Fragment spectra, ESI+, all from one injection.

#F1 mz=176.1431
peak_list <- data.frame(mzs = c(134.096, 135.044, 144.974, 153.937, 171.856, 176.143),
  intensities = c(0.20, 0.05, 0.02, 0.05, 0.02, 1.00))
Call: The ion is C12H18N+. Confidence 0.98. Eluted at 7.3 min.
Peak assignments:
- 134.096 = C9H12N+ (C3H6 lost)
- 176.143 = C12H18N+ (precursor)

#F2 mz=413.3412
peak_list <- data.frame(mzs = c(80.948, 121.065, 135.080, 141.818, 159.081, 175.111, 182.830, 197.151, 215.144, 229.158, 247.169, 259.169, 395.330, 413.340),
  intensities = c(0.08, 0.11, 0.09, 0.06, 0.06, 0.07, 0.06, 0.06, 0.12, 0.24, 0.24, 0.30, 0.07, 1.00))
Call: The ion is C28H45O2+. Confidence 0.97. Eluted at 7.7 min.
Peak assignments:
- 121.065 = C8H9O+
- 135.080 = C9H11O+
- 159.081 = C11H11O+
- 175.111 = C12H15O+
- 215.144 = C15H19O+
- 229.158 = C16H21O+
- 247.169 = C16H23O2+
- 259.169 = C17H23O2+
- 395.330 = C28H43O+ (H2O lost)
- 413.340 = C28H45O2+ (precursor)

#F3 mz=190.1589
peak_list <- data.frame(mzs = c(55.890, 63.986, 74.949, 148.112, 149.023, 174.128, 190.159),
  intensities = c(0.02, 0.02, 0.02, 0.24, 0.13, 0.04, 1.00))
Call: The ion is C13H20N+. Confidence 1.00. Eluted at 8.0 min.
Peak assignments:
- 148.112 = C10H14N+ (C3H6 lost)
- 174.128 = C12H16N+ (CH4 lost)
- 190.159 = C13H20N+ (precursor)
Ranked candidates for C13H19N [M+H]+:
- 3,3-dimethyl-6-propan-2-yl-1,2-dihydroindole, CC(C)c1ccc2c(c1)NCC2(C)C (0.04)
- 2-methyl-8-propan-2-yl-1,2,3,4-tetrahydroquinoline, CC1CCc2cccc(C(C)C)c2N1 (0.04)
- 3,3-dimethyl-7-propan-2-yl-1,2-dihydroindole, CC(C)c1cccc2c1NCC2(C)C (0.04)
- not listed (0.88)

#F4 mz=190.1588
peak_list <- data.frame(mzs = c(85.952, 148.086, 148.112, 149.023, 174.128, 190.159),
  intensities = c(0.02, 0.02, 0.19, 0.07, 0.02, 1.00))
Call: The ion is C13H20N+. Confidence 1.00. Eluted at 8.3 min.
Peak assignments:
- 148.112 = C10H14N+ (C3H6 lost)
- 174.128 = C12H16N+ (CH4 lost)
- 190.159 = C13H20N+ (precursor)
Ranked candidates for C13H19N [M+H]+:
- 3,3-dimethyl-6-propan-2-yl-1,2-dihydroindole, CC(C)c1ccc2c(c1)NCC2(C)C (0.04)
- 2-methyl-8-propan-2-yl-1,2,3,4-tetrahydroquinoline, CC1CCc2cccc(C(C)C)c2N1 (0.04)
- 3,3-dimethyl-7-propan-2-yl-1,2-dihydroindole, CC(C)c1cccc2c1NCC2(C)C (0.04)
- not listed (0.88)

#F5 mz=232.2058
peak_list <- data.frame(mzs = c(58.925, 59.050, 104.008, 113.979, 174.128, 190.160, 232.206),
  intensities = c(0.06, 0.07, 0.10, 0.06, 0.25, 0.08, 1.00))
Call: The ion is C16H26N+. Confidence 0.99. Eluted at 8.7 min.
Peak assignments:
- 174.128 = C12H16N+ (C4H10 lost)
- 190.160 = C13H20N+ (C3H6 lost)
- 232.206 = C16H26N+ (precursor)

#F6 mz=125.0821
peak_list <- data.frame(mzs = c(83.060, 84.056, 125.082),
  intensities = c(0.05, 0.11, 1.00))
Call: The ion is C5H9N4+. Confidence 1.00. Eluted at 11.0 min.
Peak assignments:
- 83.060 = C4H7N2+ (CH2N2 lost)
- 84.056 = C3H6N3+ (C2H3N lost)
- 125.082 = C5H9N4+ (precursor)

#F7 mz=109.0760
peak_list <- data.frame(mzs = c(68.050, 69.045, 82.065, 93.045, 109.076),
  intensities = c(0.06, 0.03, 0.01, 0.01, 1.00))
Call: The ion is C6H9N2+. Confidence 1.00. Eluted at 11.7 min.
Peak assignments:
- 68.050 = C4H6N+ (C2H3N lost)
- 69.045 = C3H5N2+ (C3H4 lost)
- 82.065 = C5H8N+ (HCN lost)
- 93.045 = C5H5N2+ (CH4 lost)
- 109.076 = C6H9N2+ (precursor)

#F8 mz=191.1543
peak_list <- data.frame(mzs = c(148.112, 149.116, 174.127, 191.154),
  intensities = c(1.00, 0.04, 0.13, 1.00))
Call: Likely formula C12H18N2 ([M+H]+, ion C12H19N2+). Confidence 0.93. Eluted at 11.7 min.
Peak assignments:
- 148.112 = C10H14N+ (C2H5N lost)
- 174.127 = C12H16N+ (NH3 lost)
- 191.154 = C12H19N2+ (precursor)

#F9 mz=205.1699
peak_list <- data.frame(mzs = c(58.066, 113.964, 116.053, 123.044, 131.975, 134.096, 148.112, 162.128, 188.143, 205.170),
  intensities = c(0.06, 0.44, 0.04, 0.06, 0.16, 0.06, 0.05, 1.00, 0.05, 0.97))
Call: Likely formula C13H20N2 ([M+H]+, ion C13H21N2+). Confidence 0.97. Eluted at 11.7 min.
Peak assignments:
- 58.066 = C3H8N+
- 134.096 = C9H12N+ (C4H9N lost)
- 148.112 = C10H14N+ (C3H7N lost)
- 162.128 = C11H16N+ (C2H5N lost)
- 188.143 = C13H18N+ (NH3 lost)
- 205.170 = C13H21N2+ (precursor)
Ranked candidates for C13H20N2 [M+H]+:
- 1-(3,5-dimethylphenyl)-1,4-diazepane, Cc1cc(C)cc(N2CCCNCC2)c1 (0.09)
- 1-(2,6-dimethylphenyl)-1,4-diazepane, Cc1cccc(C)c1N1CCCNCC1 (0.05)
- 1-(3,4-dimethylphenyl)-1,4-diazepane, Cc1ccc(N2CCCNCC2)cc1C (0.05)
- not listed (0.81)

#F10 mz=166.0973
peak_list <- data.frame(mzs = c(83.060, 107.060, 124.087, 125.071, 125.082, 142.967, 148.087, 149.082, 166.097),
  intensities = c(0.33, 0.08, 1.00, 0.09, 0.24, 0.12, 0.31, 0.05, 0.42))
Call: Likely formula C8H11N3O ([M+H]+, ion C8H12N3O+). Confidence 0.88. Eluted at 11.8 min.
Peak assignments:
- 83.060 = C4H7N2+ (C4H5NO lost)
- 107.060 = C6H7N2+ (C2H5NO lost)
- 124.087 = C6H10N3+ (C2H2O lost)
- 125.071 = C6H9N2O+ (C2H3N lost)
- 148.087 = C8H10N3+ (H2O lost)
- 166.097 = C8H12N3O+ (precursor)
Ranked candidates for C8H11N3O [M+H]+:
- N-(2,5-dimethylpyrimidin-4-yl)acetamide, CC(=O)Nc1nc(C)ncc1C (in silico) (0.09)
- CC(=O)Nc1cnc(C)nc1C (in silico) (0.04)
- CC(=O)Nc1nc(C)cnc1C (in silico) (0.04)
- not listed (0.83)

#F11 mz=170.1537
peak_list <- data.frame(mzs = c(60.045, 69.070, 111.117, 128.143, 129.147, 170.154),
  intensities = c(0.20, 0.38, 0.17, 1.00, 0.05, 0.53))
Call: The ion is C10H20NO+. Confidence 1.00. Eluted at 11.8 min.
Peak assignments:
- 60.045 = C2H6NO+
- 69.070 = C5H9+
- 111.117 = C8H15+ (C2H5NO lost)
- 128.143 = C8H18N+ (C2H2O lost)
- 170.154 = C10H20NO+ (precursor)

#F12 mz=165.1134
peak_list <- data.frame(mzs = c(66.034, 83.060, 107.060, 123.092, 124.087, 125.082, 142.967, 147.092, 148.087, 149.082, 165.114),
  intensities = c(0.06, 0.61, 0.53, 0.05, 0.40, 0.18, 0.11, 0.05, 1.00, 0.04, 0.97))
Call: The ion is C8H13N4+. Confidence 1.00. Eluted at 11.8 min.
Peak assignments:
- 66.034 = C4H4N+ (C4H9N3 lost)
- 83.060 = C4H7N2+ (C4H6N2 lost)
- 107.060 = C6H7N2+ (C2H6N2 lost)
- 123.092 = C7H11N2+ (CH2N2 lost)
- 124.087 = C6H10N3+ (C2H3N lost)
- 125.082 = C5H9N4+ (C3H4 lost)
- 148.087 = C8H10N3+ (NH3 lost)
- 149.082 = C7H9N4+ (CH4 lost)
- 165.114 = C8H13N4+ (precursor)

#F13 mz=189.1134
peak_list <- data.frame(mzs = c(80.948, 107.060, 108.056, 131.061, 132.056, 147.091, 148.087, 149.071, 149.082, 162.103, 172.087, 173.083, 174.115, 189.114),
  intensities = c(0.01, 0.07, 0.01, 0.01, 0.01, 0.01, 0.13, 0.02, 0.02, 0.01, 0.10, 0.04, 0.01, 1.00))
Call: The ion is C10H13N4+. Confidence 1.00. Eluted at 11.8 min.
Peak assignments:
- 107.060 = C6H7N2+ (C4H6N2 lost)
- 108.056 = C5H6N3+ (C5H7N lost)
- 131.061 = C8H7N2+ (C2H6N2 lost)
- 132.056 = C7H6N3+ (C3H7N lost)
- 147.091 = C9H11N2+ (CH2N2 lost)
- 148.087 = C8H10N3+ (C2H3N lost)
- 149.082 = C7H9N4+ (C3H4 lost)
- 162.103 = C9H12N3+ (HCN lost)
- 172.087 = C10H10N3+ (NH3 lost)
- 173.083 = C9H9N4+ (CH4 lost)
- 189.114 = C10H13N4+ (precursor)

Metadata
Species: Rattus norvegicus
MS platform: Q Exactive
Study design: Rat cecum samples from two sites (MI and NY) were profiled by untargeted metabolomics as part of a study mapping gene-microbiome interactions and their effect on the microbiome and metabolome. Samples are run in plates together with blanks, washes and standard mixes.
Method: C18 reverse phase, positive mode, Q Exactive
Extract: 50% MeOH
Setting: site NY
Material: cecum
Data set: CMI - SEED - Cecum Metabolomics
Accession: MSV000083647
